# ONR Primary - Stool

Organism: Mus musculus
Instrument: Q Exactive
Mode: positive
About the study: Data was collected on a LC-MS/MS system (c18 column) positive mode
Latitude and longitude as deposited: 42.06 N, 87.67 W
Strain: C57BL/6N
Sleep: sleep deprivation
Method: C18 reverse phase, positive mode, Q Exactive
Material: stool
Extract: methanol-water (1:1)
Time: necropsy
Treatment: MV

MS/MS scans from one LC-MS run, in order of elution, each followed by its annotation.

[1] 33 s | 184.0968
m/z = 124.076, height = 100, id = C7H10NO+ (C2H4O2 lost); m/z = 184.097, height = 92, id = C9H14NO3+ precursor; m/z = 86.096, height = 38, id = C5H12N+ (C4H2O3 lost); m/z = 95.049, height = 19, id = C6H7O+ (C3H7NO2 lost); m/z = 142.086, height = 17, id = C7H12NO2+ (C2H2O lost); m/z = 166.086, height = 16, id = C9H12NO2+ (H2O lost); m/z = 113.060, height = 8, id = C6H9O2+ (C3H5NO lost); m/z = 67.055, height = 6, id = C5H7+; m/z = 165.103, height = 5; m/z = 96.081, height = 5, id = C6H10N+ (C3H4O3 lost); m/z = 83.060, height = 5; m/z = 138.091, height = 5, id = C8H12NO+ (CH2O2 lost); m/z = 140.107, height = 5, id = C8H14NO+ (CO2 lost); m/z = 72.081, height = 5, id = C4H10N+; m/z = 166.050, height = 5; m/z = 70.065, height = 4, id = C4H8N+; m/z = 69.070, height = 4, id = C5H9+; m/z = 125.079, height = 4
Interpretation: The ion is C9H14NO3+.

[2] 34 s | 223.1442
m/z = 223.144, height = 100, id = C12H19N2O2+ precursor; m/z = 123.092, height = 56, id = C7H11N2+; m/z = 120.081, height = 41, id = C8H10N+; m/z = 101.060, height = 33, id = C5H9O2+; m/z = 55.055, height = 18, id = C4H7+; m/z = 178.086, height = 8, id = C10H12NO2+ (C2H7N lost); m/z = 83.049, height = 8, id = C5H7O+; m/z = 84.081, height = 6, id = C5H10N+; m/z = 90.055, height = 4, id = C3H8NO2+; m/z = 137.107, height = 4, id = C8H13N2+ (C4H6O2 lost); m/z = 59.050, height = 4, id = C3H7O+; m/z = 205.097, height = 4; m/z = 137.045, height = 3; m/z = 92.059, height = 3; m/z = 70.065, height = 3, id = C4H8N+; m/z = 178.122, height = 3, id = C11H16NO+ (CH3NO lost); m/z = 164.071, height = 2; m/z = 87.044, height = 2
Interpretation: Tentative composition C12H19N2O2+.

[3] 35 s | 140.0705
m/z = 98.060, height = 100, id = C5H8NO+ (C2H2O lost); m/z = 140.070, height = 66, id = C7H10NO2+ precursor; m/z = 116.966, height = 22; m/z = 70.065, height = 16, id = C4H8N+ (C3H2O2 lost); m/z = 55.055, height = 15, id = C4H7+ (C3H3NO2 lost); m/z = 122.060, height = 10, id = C7H8NO+ (H2O lost); m/z = 80.050, height = 9, id = C5H6N+ (C2H4O2 lost); m/z = 80.945, height = 6; m/z = 98.984, height = 6; m/z = 112.076, height = 5, id = C6H10NO+ (CO lost); m/z = 110.084, height = 4; m/z = 96.044, height = 4; m/z = 94.065, height = 4; m/z = 56.050, height = 4; m/z = 56.965, height = 3; m/z = 74.097, height = 3; m/z = 99.063, height = 3; m/z = 83.060, height = 3
Interpretation: The ion is C7H10NO2+.

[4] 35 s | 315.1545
m/z = 267.134, height = 100, id = C13H19N2O4+ (CH4O2 lost); m/z = 221.129, height = 84, id = C12H17N2O2+ (C2H6O4 lost); m/z = 108.044, height = 53, id = C6H6NO+; m/z = 86.096, height = 36, id = C5H12N+; m/z = 315.154, height = 28, id = C14H23N2O6+ precursor; m/z = 140.071, height = 24, id = C7H10NO2+; m/z = 179.082, height = 22, id = C9H11N2O2+; m/z = 153.138, height = 20, id = C9H17N2+; m/z = 255.170, height = 18; m/z = 81.034, height = 17, id = C5H5O+; m/z = 70.066, height = 16, id = C4H8N+; m/z = 97.029, height = 15, id = C5H5O2+; m/z = 156.065, height = 15, id = C7H10NO3+; m/z = 84.081, height = 14, id = C5H10N+; m/z = 297.144, height = 13, id = C14H21N2O5+ (H2O lost); m/z = 85.040, height = 13, id = C3H5N2O+; m/z = 112.039, height = 11, id = C5H6NO2+; m/z = 138.055, height = 11, id = C7H8NO2+
Interpretation: Tentative composition C14H23N2O6+. Another ion of the same compound would help confirm this.

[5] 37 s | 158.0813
m/z = 112.076, height = 100, id = C6H10NO+ (CH2O2 lost); m/z = 158.082, height = 51, id = C7H12NO3+ precursor; m/z = 71.049, height = 36, id = C4H7O+ (C3H5NO2 lost); m/z = 86.096, height = 36, id = C5H12N+ (C2O3 lost); m/z = 125.002, height = 23; m/z = 70.066, height = 22, id = C4H8N+ (C3H4O3 lost); m/z = 112.112, height = 19; m/z = 84.081, height = 18, id = C5H10N+ (C2H2O3 lost); m/z = 106.992, height = 12; m/z = 98.060, height = 11, id = C5H8NO+ (C2H4O2 lost); m/z = 74.060, height = 11, id = C3H8NO+ (C4H4O2 lost); m/z = 140.071, height = 11, id = C7H10NO2+ (H2O lost); m/z = 84.045, height = 11, id = C4H6NO+ (C3H6O2 lost); m/z = 128.951, height = 10; m/z = 55.935, height = 9; m/z = 97.008, height = 9; m/z = 117.959, height = 9; m/z = 72.081, height = 8, id = C4H10N+ (C3H2O3 lost)
Interpretation: Likely formula C7H11NO3 ([M+H]+, ion C7H12NO3+).

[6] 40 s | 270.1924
m/z = 211.144, height = 100, id = C11H19N2O2+ (CH5N3 lost); m/z = 270.192, height = 95, id = C12H24N5O2+ precursor; m/z = 183.149, height = 31, id = C10H19N2O+ (C2H5N3O lost); m/z = 253.167, height = 14; m/z = 98.060, height = 9, id = C5H8NO+; m/z = 212.148, height = 5; m/z = 70.065, height = 5, id = C4H8N+; m/z = 224.128, height = 5; m/z = 86.096, height = 5, id = C5H12N+; m/z = 60.056, height = 4; m/z = 89.042, height = 4; m/z = 140.070, height = 4; m/z = 139.123, height = 3; m/z = 163.087, height = 3; m/z = 210.161, height = 3; m/z = 141.102, height = 3; m/z = 227.103, height = 3; m/z = 166.122, height = 3
Interpretation: Likely formula C12H23N5O2 ([M+H]+, ion C12H24N5O2+).
Structure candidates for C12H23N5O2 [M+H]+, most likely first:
cyclo(L-Leu-Arg), CC(C)CC1NC(=O)C(CCCNC(=N)N)NC1=O (44%)
CCC(C)C1NC(=O)C(CCCNC(=N)N)NC1=O (in silico) (7%)
not listed (49%)

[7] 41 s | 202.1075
m/z = 86.097, height = 100, id = C5H12N+; m/z = 202.107, height = 93, id = C9H16NO4+ precursor; m/z = 146.081, height = 74, id = C6H12NO3+ (C3H4O lost); m/z = 116.071, height = 70, id = C5H10NO2+ (C4H6O2 lost); m/z = 70.065, height = 64, id = C4H8N+; m/z = 184.097, height = 60, id = C9H14NO3+ (H2O lost); m/z = 156.102, height = 51, id = C8H14NO2+ (CH2O2 lost); m/z = 114.055, height = 37, id = C5H8NO2+ (C4H8O2 lost); m/z = 156.139, height = 34; m/z = 132.102, height = 32, id = C6H14NO2+ (C3H2O2 lost); m/z = 138.092, height = 24, id = C8H12NO+ (CH2O2 + H2O lost); m/z = 124.076, height = 21, id = C7H10NO+ (C2H6O3 lost); m/z = 86.060, height = 14, id = C4H8NO+; m/z = 142.086, height = 13, id = C7H12NO2+ (C2H4O2 lost); m/z = 110.060, height = 13, id = C6H8NO+ (C3H8O3 lost); m/z = 116.034, height = 11, id = C4H6NO3+ (C5H10O lost); m/z = 166.086, height = 10, id = C9H12NO2+ (2 H2O lost); m/z = 72.081, height = 9, id = C4H10N+
Interpretation: The ion is C9H16NO4+.

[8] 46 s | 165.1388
m/z = 120.081, height = 100, id = C8H10N+ (C2H7N lost); m/z = 142.967, height = 76; m/z = 165.139, height = 53, id = C10H17N2+ precursor; m/z = 148.112, height = 32, id = C10H14N+ (NH3 lost); m/z = 81.070, height = 19, id = C6H9+ (C4H8N2 lost); m/z = 136.100, height = 14, id = C8H12N2+•; m/z = 123.044, height = 13; m/z = 91.054, height = 10, id = C7H7+ (C3H10N2 lost); m/z = 119.086, height = 9, id = C9H11+ (CH6N2 lost); m/z = 137.096, height = 9; m/z = 141.979, height = 6; m/z = 131.086, height = 6; m/z = 119.049, height = 5; m/z = 80.050, height = 5, id = C5H6N+ (C5H11N lost); m/z = 83.930, height = 5; m/z = 105.070, height = 5, id = C8H9+ (C2H8N2 lost); m/z = 95.049, height = 4; m/z = 138.056, height = 4
Interpretation: Likely formula C10H16N2 ([M+H]+, ion C10H17N2+).

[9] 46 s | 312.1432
m/z = 294.133, height = 100, id = C15H20NO5+ (H2O lost); m/z = 276.123, height = 98, id = C15H18NO4+ (2 H2O lost); m/z = 248.128, height = 91, id = C14H18NO3+ (CH2O2 + H2O lost); m/z = 70.065, height = 73, id = C4H8N+; m/z = 120.081, height = 54, id = C8H10N+; m/z = 156.078, height = 32; m/z = 145.074, height = 32; m/z = 174.092, height = 29, id = C11H12NO+; m/z = 116.071, height = 28, id = C5H10NO2+; m/z = 213.124, height = 27; m/z = 169.134, height = 25; m/z = 110.072, height = 22; m/z = 197.129, height = 14; m/z = 130.065, height = 13, id = C9H8N+; m/z = 91.054, height = 13, id = C7H7+; m/z = 132.081, height = 12, id = C9H10N+; m/z = 84.081, height = 12, id = C5H10N+; m/z = 85.028, height = 11, id = C4H5O2+
Interpretation: Likely formula C15H21NO6 ([M+H]+, ion C15H22NO6+).

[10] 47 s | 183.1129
m/z = 165.102, height = 100, id = C9H13N2O+ (H2O lost); m/z = 183.113, height = 98, id = C9H15N2O2+ precursor; m/z = 123.092, height = 46, id = C7H11N2+ (C2H4O2 lost); m/z = 165.139, height = 22; m/z = 135.092, height = 21, id = C8H11N2+ (CH4O2 lost); m/z = 139.087, height = 21, id = C7H11N2O+ (C2H4O lost); m/z = 80.050, height = 6, id = C5H6N+; m/z = 147.092, height = 6, id = C9H11N2+ (2 H2O lost); m/z = 122.084, height = 4; m/z = 166.107, height = 3; m/z = 70.065, height = 3; m/z = 136.099, height = 2; m/z = 116.070, height = 2; m/z = 109.076, height = 2; m/z = 138.091, height = 2; m/z = 137.107, height = 2; m/z = 110.084, height = 2; m/z = 113.964, height = 1
Interpretation: The ion is C9H15N2O2+.

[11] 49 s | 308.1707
m/z = 272.149, height = 100, id = C13H22NO5+ (2 H2O lost); m/z = 290.160, height = 83, id = C13H24NO6+ (H2O lost); m/z = 86.096, height = 62, id = C5H12N+; m/z = 146.118, height = 44, id = C7H16NO2+; m/z = 164.107, height = 26, id = C10H14NO+; m/z = 212.128, height = 26, id = C11H18NO3+ (C2H8O4 lost); m/z = 150.091, height = 24, id = C9H12NO+; m/z = 102.091, height = 20, id = C5H12NO+; m/z = 84.081, height = 13, id = C5H10N+; m/z = 97.029, height = 11, id = C5H5O2+; m/z = 224.128, height = 10, id = C12H18NO3+ (CH8O4 lost); m/z = 102.055, height = 9, id = C4H8NO2+; m/z = 230.139, height = 9, id = C11H20NO4+ (C2H6O3 lost); m/z = 81.034, height = 8, id = C5H5O+; m/z = 70.065, height = 8, id = C4H8N+; m/z = 69.034, height = 7, id = C4H5O+; m/z = 112.040, height = 6, id = C5H6NO2+; m/z = 193.773, height = 6
Interpretation: Likely formula C13H25NO7 ([M+H]+, ion C13H26NO7+).

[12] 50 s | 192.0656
m/z = 192.065, height = 100, id = C10H10NO3+ precursor; m/z = 148.076, height = 22, id = C9H10NO+ (CO2 lost); m/z = 147.068, height = 14, id = C9H9NO+•; m/z = 146.060, height = 13, id = C9H8NO+ (CH2O2 lost); m/z = 132.081, height = 9; m/z = 118.065, height = 2, id = C8H8N+ (C2H2O3 lost); m/z = 131.086, height = 2; m/z = 133.053, height = 2; m/z = 146.096, height = 1; m/z = 164.071, height = 1, id = C9H10NO2+ (CO lost); m/z = 107.086, height = 1; m/z = 120.081, height = 1, id = C8H10N+ (C2O3 lost); m/z = 105.070, height = 1, id = C8H9+ (C2HNO3 lost); m/z = 133.064, height = 1, id = C9H9O+ (CHNO2 lost); m/z = 117.058, height = 1; m/z = 182.937, height = 1
Interpretation: Likely formula C10H9NO3 ([M+H]+, ion C10H10NO3+).

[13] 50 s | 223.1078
m/z = 120.081, height = 100, id = C8H10N+ phenylalanine immonium; m/z = 166.086, height = 58, id = C9H12NO2+ (piece *NC(Cc1ccccc1)C(=O)O); m/z = 177.102, height = 18, id = C10H13N2O+ (CH2O2 lost); m/z = 146.063, height = 15; m/z = 223.109, height = 7, id = C11H15N2O3+ precursor; m/z = 84.081, height = 3; m/z = 101.060, height = 3; m/z = 178.122, height = 2; m/z = 149.060, height = 2, id = C9H9O2+ (piece *C(Cc1ccccc1)C(=O)O); m/z = 124.039, height = 2; m/z = 187.951, height = 2; m/z = 167.090, height = 2; m/z = 63.890, height = 1; m/z = 68.908, height = 1
Interpretation: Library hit: Glycyl-L-phenylalanine; C11H14N2O3; [M+H]+; NCC(=O)NC(Cc1ccccc1)C(=O)O.

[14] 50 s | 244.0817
m/z = 130.050, height = 100, id = C5H8NO3+; m/z = 97.028, height = 75, id = C5H5O2+; m/z = 180.066, height = 68, id = C9H10NO3+ (CH2O2 + H2O lost); m/z = 133.032, height = 64; m/z = 84.045, height = 61, id = C4H6NO+; m/z = 86.097, height = 39; m/z = 84.081, height = 35, id = C5H10N+; m/z = 226.071, height = 35, id = C10H12NO5+ (H2O lost); m/z = 72.081, height = 16, id = C4H10N+; m/z = 114.055, height = 14, id = C5H8NO2+; m/z = 70.066, height = 14, id = C4H8N+; m/z = 61.011, height = 11; m/z = 142.049, height = 10, id = C6H8NO3+; m/z = 140.106, height = 9; m/z = 197.129, height = 9; m/z = 68.050, height = 7, id = C4H6N+; m/z = 69.991, height = 7
Interpretation: Likely formula C10H13NO6 ([M+H]+, ion C10H14NO6+).

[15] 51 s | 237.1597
m/z = 237.160, height = 100, id = C13H21N2O2+ precursor; m/z = 220.133, height = 54, id = C13H18NO2+ (NH3 lost); m/z = 192.102, height = 53, id = C11H14NO2+ (C2H7N lost); m/z = 137.107, height = 37, id = C8H13N2+; m/z = 105.070, height = 36, id = C8H9+; m/z = 132.081, height = 33, id = C9H10N+; m/z = 72.081, height = 27, id = C4H10N+; m/z = 101.060, height = 24, id = C5H9O2+; m/z = 149.060, height = 17, id = C9H9O2+ (C4H12N2 lost); m/z = 55.055, height = 7, id = C4H7+; m/z = 106.073, height = 7; m/z = 121.065, height = 6, id = C8H9O+; m/z = 192.066, height = 5; m/z = 103.054, height = 4, id = C8H7+; m/z = 220.098, height = 4; m/z = 218.744, height = 4
Interpretation: The ion is C13H21N2O2+.
Structure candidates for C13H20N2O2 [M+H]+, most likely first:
N-(4-aminobutyl)-3-(2-hydroxyphenyl)propanamide, NCCCCNC(=O)CCc1ccccc1O (7%)
NCCCCNC(=O)C(O)Cc1ccccc1 (in silico) (6%)
N-(4-aminobutyl)-3-(4-hydroxyphenyl)propanimidic acid, NCCCCNC(=O)CCc1ccc(O)cc1 (4%)
not listed (83%)

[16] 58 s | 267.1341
m/z = 74.060, height = 100, id = C3H8NO+; m/z = 166.086, height = 47, id = C9H12NO2+; m/z = 120.081, height = 33, id = C8H10N+; m/z = 137.046, height = 31; m/z = 267.134, height = 30, id = C13H19N2O4+ precursor; m/z = 167.082, height = 11; m/z = 221.129, height = 10, id = C12H17N2O2+ (CH2O2 lost); m/z = 124.087, height = 10; m/z = 123.079, height = 5; m/z = 249.123, height = 4, id = C13H17N2O3+ (H2O lost); m/z = 122.072, height = 3; m/z = 56.050, height = 3, id = C3H6N+; m/z = 70.065, height = 3, id = C4H8N+; m/z = 108.044, height = 3; m/z = 250.146, height = 2; m/z = 72.081, height = 2, id = C4H10N+; m/z = 212.954, height = 2; m/z = 58.066, height = 2, id = C3H8N+
Interpretation: Formula C13H18N2O4, ion [M+H]+. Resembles H-Thr-Phe-OH (CC(O)C(N)C(=O)NC(Cc1ccccc1)C(=O)O) but not peak for peak; possibly an isomer.

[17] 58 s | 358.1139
m/z = 179.034, height = 100, id = C9H7O4+; m/z = 151.039, height = 63, id = C8H7O3+; m/z = 309.180, height = 49; m/z = 150.092, height = 35, id = C9H12NO+; m/z = 178.050, height = 34, id = C9H8NO3+; m/z = 164.108, height = 22, id = C10H14NO+; m/z = 86.097, height = 22, id = C5H12N+; m/z = 196.061, height = 21, id = C9H10NO4+; m/z = 150.055, height = 17, id = C8H8NO2+; m/z = 238.071, height = 17, id = C11H12NO5+; m/z = 70.065, height = 17, id = C4H8N+; m/z = 84.081, height = 16, id = C5H10N+; m/z = 134.060, height = 16, id = C8H8NO+; m/z = 182.045, height = 16, id = C8H8NO4+; m/z = 129.102, height = 14; m/z = 81.034, height = 13, id = C5H5O+; m/z = 116.070, height = 13, id = C5H10NO2+; m/z = 263.175, height = 7
Interpretation: The ion is C15H20NO9+.

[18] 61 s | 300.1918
m/z = 300.192, height = 100, id = C14H26N3O4+ precursor; m/z = 254.186, height = 66, id = C13H24N3O2+ (CH2O2 lost); m/z = 70.065, height = 42, id = C4H8N+; m/z = 86.097, height = 19, id = C5H12N+; m/z = 229.155, height = 11, id = C11H21N2O3+ (C3H5NO lost); m/z = 108.044, height = 10, id = C6H6NO+; m/z = 239.175, height = 8, id = C13H23N2O2+ (CH3NO2 lost); m/z = 95.060, height = 8, id = C5H7N2+; m/z = 141.102, height = 8, id = C7H13N2O+; m/z = 84.081, height = 8, id = C5H10N+; m/z = 169.098, height = 7, id = C8H13N2O2+; m/z = 84.045, height = 6, id = C4H6NO+; m/z = 128.070, height = 5, id = C6H10NO2+; m/z = 150.055, height = 5, id = C8H8NO2+; m/z = 105.037, height = 5; m/z = 116.072, height = 5, id = C5H10NO2+; m/z = 95.049, height = 5, id = C6H7O+; m/z = 122.920, height = 5
Interpretation: Likely formula C14H25N3O4 ([M+H]+, ion C14H26N3O4+).

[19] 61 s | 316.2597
m/z = 228.159, height = 100, id = C12H22NO3+ (C4H12N2 lost); m/z = 72.081, height = 50, id = C4H10N+; m/z = 316.259, height = 49, id = C16H34N3O3+ precursor; m/z = 299.232, height = 35, id = C16H31N2O3+ (NH3 lost); m/z = 70.065, height = 22, id = C4H8N+; m/z = 239.140, height = 17; m/z = 86.097, height = 14, id = C5H12N+; m/z = 84.081, height = 7, id = C5H10N+; m/z = 245.186, height = 6, id = C12H25N2O3+ (C4H9N lost); m/z = 229.157, height = 5; m/z = 143.031, height = 5; m/z = 300.235, height = 5; m/z = 210.150, height = 4; m/z = 272.161, height = 4; m/z = 157.098, height = 4, id = C7H13N2O2+; m/z = 300.956, height = 4; m/z = 189.111, height = 4; m/z = 129.102, height = 4
Interpretation: Likely formula C16H33N3O3 ([M+H]+, ion C16H34N3O3+).
Structure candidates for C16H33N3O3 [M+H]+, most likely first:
NCCCCNCCCNC(=O)CCCCCCCC(=O)O (in silico) (14%)
NCCCNCCCCNC(=O)CCCCCCCC(=O)O (in silico) (6%)
not listed (80%)

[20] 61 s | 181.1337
m/z = 181.133, height = 100, id = C10H17N2O+ precursor; m/z = 136.076, height = 16, id = C8H10NO+ (C2H7N lost); m/z = 163.123, height = 13, id = C10H15N2+ (H2O lost); m/z = 136.112, height = 9, id = C9H14N+ (CH3NO lost); m/z = 164.107, height = 4, id = C10H14NO+ (NH3 lost); m/z = 80.050, height = 4, id = C5H6N+; m/z = 152.130, height = 3; m/z = 56.965, height = 2; m/z = 140.070, height = 2; m/z = 140.950, height = 2; m/z = 135.080, height = 2, id = C9H11O+ (CH6N2 lost); m/z = 119.049, height = 2; m/z = 122.060, height = 2, id = C7H8NO+ (C3H9N lost); m/z = 136.039, height = 2; m/z = 147.044, height = 2; m/z = 107.085, height = 2, id = C8H11+ (C2H6N2O lost); m/z = 135.167, height = 2; m/z = 60.075, height = 2
Interpretation: Tentative composition C10H17N2O+. Possibly formed in the source.

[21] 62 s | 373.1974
m/z = 230.138, height = 100, id = C11H20NO4+; m/z = 130.050, height = 91, id = C5H8NO3+; m/z = 307.165, height = 88, id = C16H23N2O4+ (CH6O3 lost); m/z = 116.071, height = 69, id = C5H10NO2+; m/z = 164.107, height = 67, id = C10H14NO+; m/z = 226.071, height = 60, id = C10H12NO5+; m/z = 355.187, height = 57, id = C17H27N2O6+ (H2O lost); m/z = 86.097, height = 56, id = C5H12N+; m/z = 97.029, height = 41, id = C5H5O2+; m/z = 373.195, height = 40, id = C17H29N2O7+ precursor; m/z = 244.081, height = 37, id = C10H14NO6+; m/z = 84.045, height = 24, id = C4H6NO+; m/z = 212.128, height = 24, id = C11H18NO3+; m/z = 114.055, height = 22, id = C5H8NO2+; m/z = 84.081, height = 22, id = C5H10N+; m/z = 180.066, height = 20, id = C9H10NO3+; m/z = 229.154, height = 18, id = C11H21N2O3+; m/z = 70.065, height = 12, id = C4H8N+
Interpretation: The ion is C17H29N2O7+. Class: Carboxylic acids and derivatives.

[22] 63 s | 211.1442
m/z = 211.144, height = 100, id = C11H19N2O2+ precursor; m/z = 193.134, height = 27, id = C11H17N2O+ (H2O lost); m/z = 184.096, height = 25; m/z = 151.123, height = 13, id = C9H15N2+ (C2H4O2 lost); m/z = 70.065, height = 11, id = C4H8N+; m/z = 166.086, height = 4, id = C9H12NO2+ (C2H7N lost); m/z = 89.042, height = 4; m/z = 111.091, height = 4, id = C6H11N2+; m/z = 179.119, height = 4, id = C10H15N2O+ (CH4O lost); m/z = 84.081, height = 4, id = C5H10N+; m/z = 194.081, height = 3; m/z = 113.035, height = 3, id = C4H5N2O2+ (C7H14 lost); m/z = 182.081, height = 3; m/z = 138.091, height = 3, id = C8H12NO+ (C3H7NO lost); m/z = 150.056, height = 3; m/z = 101.060, height = 3, id = C5H9O2+; m/z = 165.139, height = 3, id = C10H17N2+ (CH2O2 lost); m/z = 194.044, height = 3
Interpretation: The ion is C11H19N2O2+.

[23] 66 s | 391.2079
m/z = 307.165, height = 100, id = C16H23N2O4+ (CH8O4 lost); m/z = 230.139, height = 92, id = C11H20NO4+; m/z = 355.187, height = 80, id = C17H27N2O6+ (2 H2O lost); m/z = 116.071, height = 31, id = C5H10NO2+; m/z = 164.107, height = 26, id = C10H14NO+; m/z = 229.155, height = 18, id = C11H21N2O3+; m/z = 373.197, height = 17, id = C17H29N2O7+ (H2O lost); m/z = 86.097, height = 15, id = C5H12N+; m/z = 212.128, height = 14, id = C11H18NO3+; m/z = 308.168, height = 9; m/z = 194.117, height = 8, id = C11H16NO2+; m/z = 391.208, height = 8, id = C17H31N2O8+ precursor; m/z = 337.175, height = 7, id = C17H25N2O5+ (3 H2O lost); m/z = 242.102, height = 7, id = C11H16NO5+; m/z = 140.107, height = 7, id = C8H14NO+; m/z = 356.188, height = 6; m/z = 96.044, height = 6, id = C5H6NO+; m/z = 184.097, height = 6, id = C9H14NO3+
Interpretation: Likely formula C17H30N2O8 ([M+H]+, ion C17H31N2O8+).
Structure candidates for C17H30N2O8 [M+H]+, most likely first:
CC(C)CC(NCC(=O)C(O)C(O)C(O)CO)C(=O)N1CCCC1C(=O)O (in silico) (15%)
not listed (85%)

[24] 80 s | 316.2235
m/z = 86.097, height = 100, id = C5H12N+; m/z = 199.180, height = 41, id = C11H23N2O+; m/z = 216.101, height = 31; m/z = 285.136, height = 9; m/z = 70.065, height = 8, id = C4H8N+; m/z = 227.175, height = 8, id = C12H23N2O2+ (C3H7NO2 lost); m/z = 84.081, height = 7, id = C5H10N+; m/z = 55.055, height = 6, id = C4H7+; m/z = 72.081, height = 6, id = C4H10N+; m/z = 228.159, height = 6, id = C12H22NO3+ (C3H8N2O lost); m/z = 242.175, height = 5, id = C13H24NO3+ (C2H6N2O lost); m/z = 196.239, height = 5; m/z = 130.086, height = 5, id = C6H12NO2+; m/z = 284.122, height = 5; m/z = 112.112, height = 5, id = C7H14N+; m/z = 82.954, height = 4; m/z = 52.927, height = 3
Interpretation: Likely formula C15H29N3O4 ([M+H]+, ion C15H30N3O4+). Class: Polypeptides.
Structure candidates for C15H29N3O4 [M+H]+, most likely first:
Ile-Ile-Ala, CCC(C)C(N)C(=O)NC(C(=O)NC(C)C(=O)O)C(C)CC (8%)
Leu-Leu-Ala, CC(C)CC(N)C(=O)NC(CC(C)C)C(=O)NC(C)C(=O)O (6%)
Ile-Leu-Ala, CCC(C)C(N)C(=O)NC(CC(C)C)C(=O)NC(C)C(=O)O (6%)
Leu-Ile-Ala, CCC(C)C(NC(=O)C(N)CC(C)C)C(=O)NC(C)C(=O)O (5%)
not listed (75%)

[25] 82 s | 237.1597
m/z = 237.160, height = 100, id = C13H21N2O2+ precursor; m/z = 134.096, height = 41, id = C9H12N+; m/z = 137.107, height = 35, id = C8H13N2+; m/z = 120.081, height = 29, id = C8H10N+; m/z = 70.065, height = 14, id = C4H8N+; m/z = 101.060, height = 13, id = C5H9O2+; m/z = 55.055, height = 9, id = C4H7+; m/z = 84.081, height = 8, id = C5H10N+; m/z = 109.976, height = 8; m/z = 192.065, height = 8; m/z = 117.123, height = 7; m/z = 101.041, height = 7; m/z = 129.981, height = 7
Interpretation: The ion is C13H21N2O2+.
Structure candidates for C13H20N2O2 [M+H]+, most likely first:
Levodropropizine, OCC(O)CN1CCN(c2ccccc2)CC1 (13%)
not listed (87%)

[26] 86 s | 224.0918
m/z = 224.092, height = 100, id = C11H14NO4+ precursor; m/z = 124.076, height = 11, id = C7H10NO+; m/z = 100.076, height = 10, id = C5H10NO+; m/z = 125.024, height = 9, id = C6H5O3+ (C5H9NO lost); m/z = 120.081, height = 7, id = C8H10N+; m/z = 206.083, height = 7; m/z = 196.097, height = 6, id = C10H14NO3+ (CO lost); m/z = 97.029, height = 6, id = C5H5O2+; m/z = 150.092, height = 5, id = C9H12NO+ (C2H2O3 lost); m/z = 84.081, height = 5, id = C5H10N+; m/z = 134.097, height = 5, id = C9H12N+ (C2H2O4 lost); m/z = 82.065, height = 4, id = C5H8N+; m/z = 180.069, height = 4; m/z = 59.917, height = 4
Interpretation: The ion is C11H14NO4+.
Structure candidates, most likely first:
O=c1cc(CO)oc(CN2CCOCC2)c1O as [M+H-H2O]+ (7%)
1-[(5-hydroxy-4-oxopyran-2-yl)methyl]piperidin-4-one, O=C1CCN(Cc2cc(=O)c(O)co2)CC1 as [M+H]+ (3%)
not listed (90%)

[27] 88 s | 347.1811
m/z = 126.091, height = 100, id = C7H12NO+; m/z = 204.124, height = 33, id = C9H18NO4+; m/z = 232.118, height = 32, id = C10H18NO5+; m/z = 186.113, height = 31, id = C9H16NO3+; m/z = 105.070, height = 25, id = C8H9+; m/z = 86.097, height = 25, id = C5H12N+; m/z = 84.081, height = 12, id = C5H10N+; m/z = 140.107, height = 12, id = C8H14NO+; m/z = 211.144, height = 12, id = C11H19N2O2+; m/z = 200.092, height = 10, id = C9H14NO4+; m/z = 72.081, height = 10, id = C4H10N+; m/z = 218.103, height = 9, id = C9H16NO5+; m/z = 70.066, height = 9, id = C4H8N+; m/z = 116.071, height = 8, id = C5H10NO2+; m/z = 301.176, height = 8, id = C14H25N2O5+ (CH2O2 lost); m/z = 98.060, height = 6, id = C5H8NO+; m/z = 243.740, height = 6; m/z = 59.041, height = 6
Interpretation: Ion C15H27N2O7+; neutral C15H26N2O7, RDBE 4; structure open.

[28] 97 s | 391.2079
m/z = 307.164, height = 100, id = C16H23N2O4+ (CH8O4 lost); m/z = 355.187, height = 90, id = C17H27N2O6+ (2 H2O lost); m/z = 230.138, height = 85, id = C11H20NO4+; m/z = 164.107, height = 36, id = C10H14NO+; m/z = 116.071, height = 32, id = C5H10NO2+; m/z = 212.128, height = 21, id = C11H18NO3+; m/z = 229.156, height = 14, id = C11H21N2O3+; m/z = 86.097, height = 13, id = C5H12N+; m/z = 242.103, height = 9, id = C11H16NO5+; m/z = 373.196, height = 8, id = C17H29N2O7+ (H2O lost); m/z = 81.034, height = 7, id = C5H5O+; m/z = 184.097, height = 7, id = C9H14NO3+; m/z = 194.118, height = 6, id = C11H16NO2+; m/z = 110.071, height = 6; m/z = 84.081, height = 6, id = C5H10N+; m/z = 62.919, height = 4
Interpretation: Likely formula C17H30N2O8 ([M+H]+, ion C17H31N2O8+).
Structure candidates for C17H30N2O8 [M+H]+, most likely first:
CC(C)CC(NCC(=O)C(O)C(O)C(O)CO)C(=O)N1CCCC1C(=O)O (in silico) (15%)
not listed (85%)

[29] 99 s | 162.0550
m/z = 162.055, height = 100, id = C9H8NO2+ precursor; m/z = 134.060, height = 11, id = C8H8NO+ (CO lost); m/z = 144.044, height = 11, id = C9H6NO+ (H2O lost); m/z = 116.049, height = 7, id = C8H6N+ (CH2O2 lost); m/z = 84.960, height = 1; m/z = 106.065, height = 1, id = C7H8N+ (C2O2 lost); m/z = 89.039, height = 1, id = C7H5+ (C2H3NO2 lost); m/z = 145.048, height = 1
Interpretation: Likely formula C9H7NO2 ([M+H]+, ion C9H8NO2+). Class: Quinolines and derivatives.
Structure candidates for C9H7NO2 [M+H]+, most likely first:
Quinoline-4,8-diol, Oc1ccnc2c(O)cccc12 (6%)
quinoline-2,6-diol, Oc1ccc2nc(O)ccc2c1 (5%)
1,5-isoquinolinediol, O=c1[nH]ccc2c(O)cccc12 (4%)
4,6-Dihydroxyquinoline, O=c1cc[nH]c2ccc(O)cc12 (4%)
not listed (81%)
